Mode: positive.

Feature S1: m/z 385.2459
70.065,100% C4H8N+ | 72.081,16% C4H10N+ | 86.096,11% C5H12N+ | 171.112,3% | 175.107,3% | 183.149,71% C10H19N2O+ | 185.165,8% C10H21N2O+ | 211.144,30% C11H19N2O2+
Result: C18H33N4O5+; most likely C18H32N4O5 as [M+H]+. No structure assigned. Likely class: Polypeptides. (p = 0.97). RT = 3.1 min.
Chance of each structure for C18H32N4O5 [M+H]+: CCC(C)C(NC(=O)C1CCCN1)C(=O)NC(C(=O)NCC(=O)O)C(C)C (in silico): 0.14 | CC(C)CC(NC(=O)C1CCCN1)C(=O)NC(C(=O)NCC(=O)O)C(C)C (in silico): 0.07 | other: 0.79

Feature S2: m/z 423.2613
70.065,47% C4H8N+ | 86.096,7% C5H12N+ | 116.070,13% C5H10NO2+ | 120.081,17% C8H10N+ | 183.149,12% C10H19N2O+ | 213.124,100% C10H17N2O3+ | 233.165,8% C14H21N2O+
Result: C21H35N4O5+; most likely C21H34N4O5 as [M+H]+. No structure assigned. (p = 0.96). RT = 3.1 min.
Chance of each structure for C21H34N4O5 [M+H]+: CC(C)CC(NC(=O)C1CCCN1)C(=O)N1CCCC1C(=O)N1CCCC1C(=O)O (in silico): 0.07 | CCC(C)C(NC(=O)C1CCCN1)C(=O)N1CCCC1C(=O)N1CCCC1C(=O)O (in silico): 0.06 | other: 0.87

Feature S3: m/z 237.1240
55.934,11% | 70.065,11% C4H8N+ | 72.081,9% C4H10N+ | 84.081,10% C5H10N+ | 86.096,4% | 122.060,5% C7H8NO+ | 123.092,3% | 137.046,3% | 146.060,4% | 150.091,12% C9H12NO+ loss of C3H5NO2 | 164.107,7% C10H14NO+ loss of C2H3NO2 | 166.110,4% | 167.118,100% C9H15N2O+ loss of C3H2O2 | 191.118,4% C11H15N2O+ loss of CH2O2 | 219.113,22% C12H15N2O2+ loss of H2O | 237.124,18% C12H17N2O3+ precursor
Result: The ion is C12H17N2O3+. (p = 0.96). RT = 3.1 min

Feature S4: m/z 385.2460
70.065,68% C4H8N+ | 72.081,24% C4H10N+ | 84.081,15% C5H10N+ | 86.096,15% C5H12N+ | 126.128,38% C8H16N+ | 127.087,15% C6H11N2O+ | 169.134,16% C9H17N2O+ | 175.120,6% C6H15N4O2+ | 183.150,100% C10H19N2O+ | 195.114,5% C10H15N2O2+ | 199.211,5% | 201.904,4% | 211.145,63% C11H19N2O2+ | 215.140,25% C10H19N2O3+ | 221.166,60% C13H21N2O+ | 253.192,26% C14H25N2O2+ | 272.164,14% | 305.694,5%
Result: C18H33N4O5+; most likely C18H32N4O5 as [M+H]+. No structure assigned. Likely class: Polypeptides. (p = 0.95). RT = 3.3 min

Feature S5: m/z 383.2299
70.065,50% C4H8N+ | 86.096,25% C5H12N+ | 116.071,16% C5H10NO2+ | 127.087,100% C6H11N2O+ | 155.082,53% C7H11N2O2+ | 240.171,6% C12H22N3O2+ | 268.166,5% C13H22N3O3+
Result: C18H31N4O5+; most likely C18H30N4O5 as [M+H]+. No structure assigned. Likely class: Polypeptides. (p = 0.97). RT = 3.3 min.
Chance of each structure for C18H30N4O5 [M+H]+: CC(C)CC(NC(=O)C1CCCN1C(=O)C1CCCN1C(=O)CN)C(=O)O (in silico): 0.10 | CCC(C)C(NC(=O)C1CCCN1C(=O)C1CCCN1C(=O)CN)C(=O)O (in silico): 0.06 | other: 0.84

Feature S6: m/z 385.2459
70.065,6% C4H8N+ | 72.081,15% C4H10N+ | 84.081,14% C5H10N+ | 86.096,8% C5H12N+ | 126.128,39% C8H16N+ | 183.149,100% C10H19N2O+ | 211.144,61% C11H19N2O2+ | 286.177,6% C13H24N3O4+ loss of C5H9NO
Result: C18H33N4O5+; most likely C18H32N4O5 as [M+H]+. No structure assigned. Likely class: Polypeptides. (p = 0.93). RT = 3.5 min.
Chance of each structure for C18H32N4O5 [M+H]+: CCC(C)C(NC(=O)C1CCCN1)C(=O)NC(C(=O)NCC(=O)O)C(C)C (in silico): 0.14 | CC(C)CC(NC(=O)C1CCCN1)C(=O)NC(C(=O)NCC(=O)O)C(C)C (in silico): 0.07 | other: 0.79

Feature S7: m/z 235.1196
57.070,6% C4H9+ | 63.087,3% | 70.065,32% C4H8N+ | 71.049,27% C4H7O+ | 81.070,3% | 82.052,8% | 84.081,5% C5H10N+ | 86.096,18% C5H12N+ | 86.102,4% | 99.080,27% C6H11O+ | 110.071,53% C5H8N3+ | 129.102,4% | 137.046,100% C5H5N4O+ loss of C6H10O | 162.103,4% C9H12N3+ loss of C2H3NO2 | 170.914,4% | 235.120,18% C11H15N4O2+ precursor
Result: Tentative composition C11H15N4O2+. Likely class: Imidazopyrimidines. (p = 0.81). RT = 3.5 min

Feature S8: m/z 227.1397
55.054,8% C4H7+ | 55.934,5% | 67.054,10% C5H7+ | 68.050,17% C4H6N+ | 69.070,10% C5H9+ | 70.065,11% C4H8N+ | 72.081,6% C4H10N+ | 72.937,4% | 79.054,5% C6H7+ | 80.049,5% C5H6N+ | 81.070,9% C6H9+ | 86.060,26% C4H8NO+ | 86.096,53% C5H12N+ | 90.948,7% | 93.070,6% C7H9+ | 95.086,9% C7H11+ | 96.068,5% | 107.086,4% C8H11+ | 114.055,6% C5H8NO2+ | 121.076,7% C7H9N2+ | 122.084,5% | 122.096,6% C8H12N+ | 134.084,15% C8H10N2+• | 135.092,9% C8H11N2+ loss of C3H8O3 | 137.071,6% C7H9N2O+ loss of C4H10O2 | 139.123,7% C8H15N2+ loss of C3H4O3 | 150.079,6% | 150.115,42% C9H14N2+• | 163.123,70% C10H15N2+ loss of CH2O2 + H2O | 166.110,9% | 167.118,15% C9H15N2O+ loss of C2H4O2 | 179.118,100% C10H15N2O+ loss of CH4O2 | 191.118,25% C11H15N2O+ loss of 2 H2O | 199.087,9% | 209.129,18% C11H17N2O2+ loss of H2O | 227.139,18% C11H19N2O3+ precursor
Result: C11H19N2O3+; most likely C11H18N2O3 as [M+H]+. No structure assigned. Likely class: Diazines. (p = 0.99). RT = 3.5 min

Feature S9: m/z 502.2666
70.065,16% C4H8N+ | 84.081,36% C5H10N+ | 86.096,5% C5H12N+ | 116.070,89% C5H10NO2+ | 120.081,73% C8H10N+ | 129.102,77% C6H13N2O+ | 139.087,9% C7H11N2O+ | 186.127,4% | 195.113,4% | 222.124,52% C11H16N3O2+ | 231.149,21% C14H19N2O+ | 240.134,85% C11H18N3O3+ | 241.134,10% C15H17N2O+ | 258.160,4% C15H20N3O+ | 263.139,79% C14H19N2O3+ | 304.165,18% C16H22N3O3+ | 342.181,3% | 359.207,24% C19H27N4O3+ | 369.192,53% C20H25N4O3+ | 387.202,100% C20H27N4O4+ | 502.264,12% C25H36N5O6+ precursor
Result: C25H36N5O6+; most likely C25H35N5O6 as [M+H]+. No structure assigned. (p = 0.95). RT = 3.6 min.
Chance of each structure for C25H35N5O6 [M+H]+: NCCCCC(NC(=O)C1CCC(=O)N1)C(=O)NC(Cc1ccccc1)C(=O)N1CCCC1C(=O)O (in silico): 0.20 | other: 0.80

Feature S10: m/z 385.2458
70.065,96% C4H8N+ | 72.081,32% C4H10N+ | 86.096,10% C5H12N+ | 116.071,3% | 127.087,100% C6H11N2O+ | 129.102,3% | 155.082,60% C7H11N2O2+ | 169.134,17% C9H17N2O+ | 197.129,4% C10H17N2O2+ | 226.156,6% C11H20N3O2+ | 229.156,5% C11H21N2O3+ | 231.171,4% | 254.151,11% C14H22O4+•
Result: C18H33N4O5+; most likely C18H32N4O5 as [M+H]+. No structure assigned. Likely class: Polypeptides. (p = 0.95). RT = 3.6 min.
Chance of each structure for C18H32N4O5 [M+H]+: CCC(C)C(NC(=O)C1CCCN1C(=O)CN)C(=O)NC(C(=O)O)C(C)C (in silico): 0.13 | CC(C)CC(NC(=O)C1CCCN1C(=O)CN)C(=O)NC(C(=O)O)C(C)C (in silico): 0.03 | other: 0.84

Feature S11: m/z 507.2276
70.065,59% C4H8N+ | 116.071,49% C5H10NO2+ | 120.081,58% C8H10N+ | 125.071,10% C6H9N2O+ | 153.102,25% C8H13N2O+ | 181.098,72% C9H13N2O2+ | 200.075,8% C9H14NO2S+ | 213.124,14% C10H17N2O3+ | 217.102,14% | 217.134,21% C13H17N2O+ | 227.093,6% C12H11N4O+ | 227.119,38% C14H15N2O+ | 233.134,6% C18H17+ | 245.096,100% | 245.128,15% C14H17N2O2+ | 254.130,16% | 255.114,35% | 263.140,46% C14H19N2O3+ | 283.109,11% | 300.136,14% C13H22N3O3S+ | 300.172,8% | 310.155,9% C18H20N3O2+ | 328.167,52% C18H22N3O3+ | 355.320,4% | 370.175,5% C20H24N3O4+ | 374.162,4% | 392.166,45% | 398.176,7% C18H28N3O5S+ | 443.231,13% | 507.232,12% C24H35N4O6S+ precursor
Result: C24H35N4O6S+; most likely C24H34N4O6S as [M+H]+. No structure assigned. Likely class: Polypeptides. (p = 0.98). RT = 3.6 min.
Chance of each structure for C24H34N4O6S [M+H]+: CS(=O)CCC(N)C(=O)N1CCCC1C(=O)NC(Cc1ccccc1)C(=O)N1CCCC1C(=O)O (in silico): 0.11 | other: 0.89

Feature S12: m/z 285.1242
70.065,100% C4H8N+ | 114.055,82% C5H8NO2+ | 118.065,3% | 130.065,37% C9H8N+ | 144.081,34% C10H10N+ | 170.060,53% C11H8NO+ | 172.076,10% C11H10NO+
Result: The ion is C16H17N2O3+. Likely class: Carboxylic acids and derivatives. (p = 0.99). RT = 3.6 min.
Chance of each structure for C16H18N2O4 [M+H-H2O]+: O=C(O)C1CCCN1C(=O)C(O)Cc1c[nH]c2ccccc12 (in silico): 0.13 | other: 0.87

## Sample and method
Sample origin: Burkholderia
Mass spectrometer: Orbitrap ID-X
Sample: medium: M20; extract: butanol; method: Orbitrap ID-X LC-MS/MS
Project: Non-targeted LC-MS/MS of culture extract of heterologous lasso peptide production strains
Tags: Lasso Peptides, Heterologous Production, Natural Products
